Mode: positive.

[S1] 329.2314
293.2117:100[C18H29O3+ loss of 2 H2O] 311.2192:60[C18H31O4+ loss of H2O] 211.1322:56[C12H19O3+ loss of C6H14O2] 157.1217:39[C9H17O2+ loss of C9H16O3] 193.1227:23 294.2141:18 173.1172:15[C9H17O3+ loss of C9H16O2] 99.0815:10[C6H11O+] 312.2262:10 155.1047:9 275.2007:9[C18H27O2+ loss of 3 H2O] 295.2237:9 277.1763:8 109.1022:7[C8H13+] 151.1123:7[C10H15O+ loss of C8H18O4] 125.0927:7 139.1125:7[C9H15O+ loss of C9H18O4] 158.1296:7 107.0850:7[C8H11+] 195.1345:7 177.1264:6[C12H17O+ loss of C6H16O4] 292.1972:6
Call: Likely formula C18H32O5 ([M+H]+, ion C18H33O5+). Estimated probability 0.83. Retention 4.7 min.

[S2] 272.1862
227.1272:100[C12H19O4+ loss of C2H7N] 255.1573:64[C14H23O4+ loss of NH3] 163.1110:29[C11H15O+ loss of C3H11NO3] 135.1165:12[C10H15+ loss of C4H11NO4] 228.1305:8 237.1834:7 256.1618:7 209.1166:6[C12H17O3+ loss of C2H9NO] 181.1185:4 119.0841:4 225.1505:4 255.1947:3 164.1171:3 145.1006:3 209.1938:3 121.1040:3 127.1132:3 95.0896:2 253.2271:2 99.0436:2 225.1852:2 109.1030:2
Call: Likely formula C14H22O4 ([M+NH4]+, ion C14H26NO4+). Estimated probability 0.94. Retention 5.3 min.

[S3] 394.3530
377.3272:100[C21H45O5+ loss of NH3] 195.1225:34[C8H19O5+ loss of C13H29N] 378.3300:27 133.0858:11 177.1112:7 89.0578:5 394.3549:5[precursor] 379.3333:4 196.1232:4 151.0963:4 183.2091:3 271.2654:2 157.1251:2 113.1321:1 107.0708:1 199.1470:1 89.0815:1 375.3038:1 392.3246:1 111.1119:1 175.1342:1 155.1102:1
Call: Likely formula C21H44O5 ([M+NH4]+, ion C21H48NO5+). Likely class: Organooxygen compounds. Estimated probability 0.91. Retention 7.4 min.
Candidates for C21H44O5 [M+NH4]+, with the chance of each: 0.25 2-[2-[2-(2-tridecoxyethoxy)ethoxy]ethoxy]ethanol, CCCCCCCCCCCCCOCCOCCOCCOCCO; 0.03 2-[2-[2-[2-(11-methyldodecoxy)ethoxy]ethoxy]ethoxy]ethanol, CC(C)CCCCCCCCCCOCCOCCOCCOCCO; 0.72 none of these

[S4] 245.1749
217.1436:100[C11H21O4+ loss of C2H4] 245.1741:12[precursor] 125.0958:12[C8H13O+ loss of C5H12O3] 218.1482:9 153.0909:6 97.1008:6[C7H13+ loss of C6H12O4] 171.1369:5[C10H19O2+ loss of C3H6O2] 107.0847:4[C8H11+ loss of C5H14O4] 199.1329:4[C11H19O3+ loss of C2H6O] 135.0803:4 171.0999:2 189.1115:1[C9H17O4+ loss of C4H8]
Call: Level 3: C13H24O4 | [M+H]+ | Diethyl azelate or isomer | CCOC(=O)CCCCCCCC(=O)OCC. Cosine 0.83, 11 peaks. Retention 6.0 min.

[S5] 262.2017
217.1443:100[C11H21O4+ loss of C2H7N] 245.1743:49[C13H25O4+ loss of NH3] 125.0962:24[C8H13O+ loss of C5H15NO3] 199.1349:10 218.1452:9 246.1791:8 153.0897:6 107.0838:5 97.1028:4 171.1369:4[C10H19O2+ loss of C3H9NO2] 143.1063:3 135.0804:3 171.1001:2 126.0942:1 221.0485:1 93.0708:1 179.1072:1
Call: Likely formula C13H24O4 ([M+NH4]+, ion C13H28NO4+). Estimated probability 0.98. Retention 6.0 min.
Candidates for C13H24O4 [M+NH4]+, with the chance of each: 0.32 Diethyl azelate, CCOC(=O)CCCCCCCC(=O)OCC; 0.68 none of these

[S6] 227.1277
227.1273:100[precursor] 163.1113:24[C11H15O+ loss of CH2O2 + H2O] 209.1526:15 95.0871:14 181.1234:12[C11H17O2+ loss of CH2O2] 149.0607:11[C9H9O2+ loss of C3H10O2] 209.1186:9[C12H17O3+ loss of H2O] 109.1009:9[C8H13+ loss of C4H6O4] 135.1167:7[C10H15+ loss of C2H4O4] 107.0836:6 145.1060:4 164.1177:4 109.0678:4 107.0529:4 127.0775:3 199.0611:3 111.0434:3[C6H7O2+ loss of C6H12O2] 105.0338:3[C7H5O+ loss of C5H14O3] 173.1284:3 119.0884:3 151.1466:3 121.1046:2
Call: The ion is C12H19O4+. Estimated probability 0.99. Retention 5.3 min.

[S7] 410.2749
157.1220:100[C9H17O2+] 410.2758:70[precursor] 393.2485:53[C19H37O8+ loss of NH3] 215.1650:29[C12H23O3+ loss of C7H17NO5] 99.0804:22[C6H11O+] 103.0388:14[C4H7O3+] 237.1335:12[C10H21O6+ loss of C9H19NO2] 394.2543:11 158.1254:10 175.1335:8[C9H19O3+] 219.1233:7[C10H19O5+ loss of C9H21NO3] 115.0764:6[C6H11O2+] 277.1665:6 101.0962:5[C6H13O+] 161.0812:3 117.0909:3 179.0912:3 295.1767:3 395.2513:3 100.0831:3 216.1674:2 393.2997:2
Call: Likely formula C19H36O8 ([M+NH4]+, ion C19H40NO8+). Estimated probability 0.97. Retention 4.6 min.

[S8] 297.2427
279.2328:100[C18H31O2+ loss of H2O] 169.1221:43[C10H17O2+ loss of C8H16O] 280.2351:21 183.1380:16[C11H19O2+ loss of C7H14O] 95.0864:13[C7H11+] 297.2422:9[precursor] 123.1164:8[C9H15+ loss of C9H18O3] 251.2340:8 137.1315:7[C10H17+ loss of C8H16O3] 107.0857:6[C8H11+ loss of C10H22O3] 261.2209:6[C18H29O+ loss of 2 H2O] 81.0709:5[C6H9+] 155.1445:5 127.1105:4[C8H15O+ loss of C10H18O2] 109.1045:4 119.0847:4 110.1056:4 237.1826:3 163.1472:3 138.1327:3 97.0981:3 209.1535:3
Call: The ion is C18H33O3+. Estimated probability 1.00. Retention 6.8 min.

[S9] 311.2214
293.2104:100[C18H29O3+ loss of H2O] 294.2153:19 275.1993:6[C18H27O2+ loss of 2 H2O] 295.2252:5 309.2235:4 99.0785:3 211.1386:3 193.1229:3 107.0846:3 147.1179:3 177.1259:2 291.2146:2 97.1005:2 276.2053:2 295.1321:2 144.0943:2 293.2955:2 101.0588:2 309.1685:2 211.1010:2 125.0965:2 135.1217:2
Call: Likely formula C18H30O4 ([M+H]+, ion C18H31O4+). Estimated probability 0.91. Retention 6.1 min.

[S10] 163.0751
163.0752:100[precursor] 105.0332:40[C7H5O+ loss of C3H6O] 106.0379:3 91.0532:2[C7H7+ loss of C3H4O2] 91.0945:1 145.0655:1
Call: The ion is C10H11O2+. Estimated probability 1.00. Retention 6.5 min.
Candidates, with the chance of each: 0.24 Allyl benzoate, C=CCOC(=O)c1ccccc1 as [M+H]+; 0.11 Benzoylacetone, CC(=O)CC(=O)c1ccccc1 as [M+H]+; 0.06 3-hydroxypropyl benzoate, O=C(OCCCO)c1ccccc1 as [M+H-H2O]+; 0.59 none of these

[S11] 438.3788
421.3513:100[C23H49O6+ loss of NH3] 422.3574:23 239.1490:20[C10H23O6+ loss of C13H29N] 133.0864:17 438.3783:13[precursor] 177.1122:6 99.0803:5[C6H11O+] 117.0913:5[C6H13O2+] 157.1253:5 89.0592:5 423.3632:4 215.1625:4 175.1348:4 87.0415:2 158.1246:2 315.2895:2 113.1338:2 233.1703:2 134.0893:2 271.2707:2 327.2042:2 195.1229:2
Call: Likely formula C23H48O6 ([M+NH4]+, ion C23H52NO6+). Likely class: Organooxygen compounds. Estimated probability 0.95. Retention 7.2 min.
Candidates for C23H48O6 [M+NH4]+, with the chance of each: 0.37 2-[2-[2-[2-(2-tridecoxyethoxy)ethoxy]ethoxy]ethoxy]ethanol, CCCCCCCCCCCCCOCCOCCOCCOCCOCCO; 0.03 CCCCCCCCCCC(C)COCCOCCOCCOCCOCCO (in silico); 0.60 none of these

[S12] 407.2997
117.0909:100[C6H13O2+] 175.1331:56[C9H19O3+] 157.1219:31[C9H17O2+] 233.1756:31[C12H25O4+ loss of C9H18O3] 99.0801:28[C6H11O+] 115.0752:15[C6H11O2+] 118.0951:11 291.2170:11[C15H31O5+ loss of C6H12O2] 176.1356:9 101.0963:8[C6H13O+] 349.2609:6[C18H37O6+ loss of C3H6O] 234.1781:5 367.2689:5[C18H39O7+ loss of C3H4] 135.1035:4 100.0858:4 158.1238:4 309.2272:4 251.1828:3 116.0752:3 177.1404:3 405.2966:2 405.2596:2
Call: The ion is C21H43O7+. Likely class: Organooxygen compounds. Estimated probability 0.99. Retention 7.5 min.
Candidates, with the chance of each: 0.07 PPG (7), CC(O)COC(C)COC(C)COC(C)COC(C)COC(C)COC(C)CO as [M+H-H2O]+; 0.03 C=CCOCC(C)OCC(C)OCC(C)OCC(C)OCC(C)OCC(C)O as [M+H]+; 0.90 none of these

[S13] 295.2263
277.2162:100[C18H29O2+ loss of H2O] 278.2194:20 295.2288:13[precursor] 151.1123:12[C10H15O+ loss of C8H16O2] 179.1443:11[C12H19O+ loss of C6H12O2] 165.1280:6[C11H17O+ loss of C7H14O2] 259.2051:6[C18H27O+ loss of 2 H2O] 107.0866:6[C8H11+ loss of C10H20O3] 93.0702:6[C7H9+] 109.0997:5 249.2238:5 95.0506:5 147.1172:4 231.2083:4 95.0871:4 241.1956:3 91.0535:3 180.1476:3 161.1323:3 173.1295:3 135.1186:3 149.1334:3
Call: Likely formula C18H30O3 ([M+H]+, ion C18H31O3+). Estimated probability 0.91. Retention 6.6 min.

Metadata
Instrument: maXis
Sample metadata: run type: blank
Data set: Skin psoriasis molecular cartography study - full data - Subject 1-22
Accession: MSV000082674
